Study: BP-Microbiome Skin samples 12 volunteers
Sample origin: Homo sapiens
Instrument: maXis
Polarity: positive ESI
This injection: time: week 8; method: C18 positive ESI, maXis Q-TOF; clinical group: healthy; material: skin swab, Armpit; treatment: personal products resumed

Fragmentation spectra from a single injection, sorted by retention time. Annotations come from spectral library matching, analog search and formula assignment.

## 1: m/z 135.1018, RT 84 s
MID (5-25%): 121.9576. HIGH (25-60%): 90.0748 117.0889 135.1017 [C6H15O3+ precursor]. TOP (>60%): 89.0608 [C4H9O2+ (C2H6O lost)].
Result: Likely formula C6H14O3 ([M+H]+, ion C6H15O3+). (p = 0.97).
Ranked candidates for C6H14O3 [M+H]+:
2-(2-Ethoxyethoxy)ethanol, CCOCCOCCO (0.25)
none of these (0.75)

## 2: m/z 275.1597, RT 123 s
LOW (<5%): 102.0749 112.0871 173.0560 [C6H9N2O4+]. MID (5-25%): 101.0705 [C4H9N2O+] 128.1083 [C7H14NO+] 129.0661 [C5H9N2O2+] 239.1383 [C12H19N2O3+ (2 H2O lost)] 240.1257 258.1578 275.1604 [C12H23N2O5+ precursor]. HIGH (25-60%): 111.0799 [C7H11O+] 130.0494 [C5H8NO3+] 147.0770 [C5H11N2O3+]. TOP (>60%): 257.1496 [C12H21N2O4+ (H2O lost)].
Result: Ion formula C12H23N2O5+; adduct and structure open. Class: Carboxylic acids and derivatives. (p = 0.99)

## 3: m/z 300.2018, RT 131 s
MID (5-25%): 89.0594 [C4H9O2+ from *CCOCCO] 133.0858 [C6H13O3+ from *CCOCCOCCO] 177.1113 284.1783 300.2021 [C12H30NO7+ precursor]. TOP (>60%): 283.1766 [C12H27O7+ (NH3 lost)].
Result: [M+NH4]+ of C12H26O7: Hexaethylene glycol, OCCOCCOCCOCCOCCOCCO. Class: Organooxygen compounds. (p = 0.96).
Ranked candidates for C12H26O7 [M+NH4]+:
Hexaethylene glycol, OCCOCCOCCOCCOCCOCCO (0.96)
none of these (0.04)

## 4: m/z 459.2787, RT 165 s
LOW (<5%): 108.0743 267.1682 345.9434. MID (5-25%): 131.0709 [C6H11O3+] 134.0914 175.0960 [C8H15O4+] 178.1154 221.1377 [C10H21O5+] 239.1398 265.1630 [C12H25O6+] 283.1760 [C12H27O7+] 309.1894 [C14H29O7+] 327.2021 [C14H31O8+] 371.2267 [C16H35O9+ (C4H8O2 lost)] 372.2299 388.0607 415.2453 421.4359. HIGH (25-60%): 89.0599 [C4H9O2+] 177.1111 [C8H17O4+]. TOP (>60%): 133.0851 [C6H13O3+] 459.2777 [C20H43O11+ precursor].
Result: Tentative: decaethylene glycol (C20H42O11, [M+H]+), OCCOCCOCCOCCOCCOCCOCCOCCOCCOCCO, or a close isomer. Class: Organic oxygen compounds > Organooxygen compounds.

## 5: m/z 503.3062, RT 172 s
MID (5-25%): 87.0399 88.9183 131.0694 [C6H11O3+] 135.0896 176.1008 177.1120 [C8H17O4+] 178.1190 178.1485 182.0568 239.1490 [C10H23O6+] 283.1752 [C12H27O7+] 310.1905 327.1999 [C14H31O8+] 327.9984 353.2160 [C16H33O8+] 372.2324 380.0471 501.4812. HIGH (25-60%): 89.0589 [C4H9O2+] 221.1375 [C10H21O5+]. TOP (>60%): 133.0860 [C6H13O3+] 503.3052 [C22H47O12+ precursor].
Result: Ion formula C22H47O12+; adduct and structure open. Class: Organooxygen compounds. (p = 1.00)

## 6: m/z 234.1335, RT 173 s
LOW (<5%): 199.0970 [C10H15O4+ (H2O + NH3 lost)]. MID (5-25%): 111.0437 [C6H7O2+] 155.0697 [C8H11O3+ (C2H9NO2 lost)] 156.0725 174.0853 218.1105. HIGH (25-60%): 173.0803 [C8H13O4+ (C2H7NO lost)]. TOP (>60%): 217.1072 [C10H17O5+ (NH3 lost)].
Result: Ion formula C10H20NO5+; adduct and structure open. (p = 1.00)

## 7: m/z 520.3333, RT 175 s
MID (5-25%): 87.0445 [C4H7O2+] 89.0582 [C4H9O2+] 90.0617 131.0681 134.0877 153.1024 169.0631 [C12H9O+] 173.1298 177.1121 [C8H17O4+] 197.1275 221.1423 239.1551 264.1354 265.1638 [C12H25O6+] 353.2103 441.6695 498.5105 505.3117. HIGH (25-60%): 504.3063. TOP (>60%): 133.0854 [C6H13O3+] 503.3074 [C22H47O12+ (NH3 lost)] 520.3327 [C22H50NO12+ precursor].
Result: Ion formula C22H50NO12+; adduct and structure open. Class: Organooxygen compounds. (p = 1.00)

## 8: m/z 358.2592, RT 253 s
MID (5-25%): 85.0277 [C4H5O2+] 86.0327 95.0829 96.0869 97.1006 [C7H13+] 103.0360 105.0270 137.1319 [C10H17+] 144.1030 [C7H14NO2+] 155.1406 155.1703 156.1447 163.0737 [C10H11O2+] 176.0715 [C10H10NO2+] 179.1500 197.0826 241.3054 265.1538 317.1376 322.1845 339.1805. TOP (>60%): 358.2576 [C19H36NO5+ precursor].
Result: Level 3: CAR 12:1;O | C19H35NO5 | [M+H]+.

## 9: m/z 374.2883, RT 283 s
MID (5-25%): 85.0272 [C4H5O2+] 97.0989 107.0847 [C8H11+] 121.1096 144.1009 [C7H14NO2+] 145.1049 187.0773 190.0089 196.1743 204.1301 297.2070 [C17H29O4+ (C3H11NO lost)] 299.1824 299.9462 307.0804 317.1382 332.0216 339.1188 348.7964 359.2192 359.3332 372.2020. TOP (>60%): 374.2934 [C20H40NO5+ precursor].
Result: CAR 13:0;O, C20H39NO5, [M+H]+; acylcarnitine by its class-specific fragments.

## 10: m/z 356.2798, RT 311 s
LOW (<5%): 87.0426 [C4H7O2+] 95.0850 [C7H11+] 97.0999 [C7H13+] 111.1174 [C8H15+] 164.9426 180.1841 188.0328 188.9581 196.1814 210.2244 214.1878 251.1184 297.2625 298.2059 299.2160 304.9068. MID (5-25%): 85.0282 [C4H5O2+] 144.1001 195.1739 [C13H23O+] 213.1845 [C13H25O2+]. HIGH (25-60%): 297.2047 [C17H29O4+ (C3H9N lost)]. TOP (>60%): 356.2809 [C20H38NO4+ precursor].
Result: Lipid: CAR 13:1 (C20H37NO4, [M+H]+).

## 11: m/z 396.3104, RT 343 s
MID (5-25%): 85.0294 [C4H5O2+] 86.0310 97.1028 111.1211 123.1154 [C9H15+] 127.1108 [C8H15O+] 134.1052 144.1030 [C7H14NO2+] 148.1305 206.9430 210.1179 217.1980 279.0966 297.1228 302.2988 326.8727 329.2058 331.2070 335.2277 337.2371 [C20H33O4+ (C3H9N lost)] 365.2927. TOP (>60%): 396.3119 [C23H42NO4+ precursor].
Result: acylcarnitine; CAR 16:2; C23H41NO4; [M+H]+.

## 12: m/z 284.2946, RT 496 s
MID (5-25%): 83.0935 113.1525 141.1617 142.1674 156.1785 169.1935 [C12H25+] 170.1973 216.1486 216.9296 239.1462 259.8980 261.8874 265.8930 266.2802 266.8047 279.9043. HIGH (25-60%): 99.1163 [C7H15+] 113.1320 [C8H17+] 127.1467 [C9H19+] 155.1793 [C11H23+] 225.2562 [C16H33+ (C2H5NO lost)]. TOP (>60%): 85.1003 [C6H13+].
Result: Ion formula C18H38NO+; adduct and structure open. (p = 0.99)

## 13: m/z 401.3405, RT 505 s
LOW (<5%): 95.0860 [C7H11+] 107.0486 [C7H7O+] 121.1004 [C9H13+] 149.0927 171.1140 177.1631 [C13H21+] 183.1151 [C14H15+] 187.1497 213.1556 245.1846 260.2314 286.1986. MID (5-25%): 107.0847 [C8H11+] 157.1067 175.1123 [C12H15O+] 211.1480 [C16H19+] 214.1716 291.2691 [C20H35O+] 365.3212 [C27H41+ (2 H2O lost)] 366.3401 383.3298 [C27H43O+ (H2O lost)]. TOP (>60%): 401.3410 [C27H45O2+ precursor].
Result: Ion formula C27H45O2+; adduct and structure open. Class: Steroids and steroid derivatives. (p = 0.92).
Ranked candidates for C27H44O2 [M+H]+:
alfacalcidol, C=C1C(=CC=C2CCCC3(C)C2CCC3C(C)CCCC(C)C)CC(O)CC1O (0.28)
7-Dehydrocholesterol 5,6-oxide, CC(C)CCCC(C)C1CCC2C3=CC4OC45CC(O)CCC5(C)C3CCC21C (0.07)
CC(C)CCCC(C)C1CCC2C3CCC45OC4C(=O)CCC5(C)C3CCC12C (0.06)
none of these (0.59)
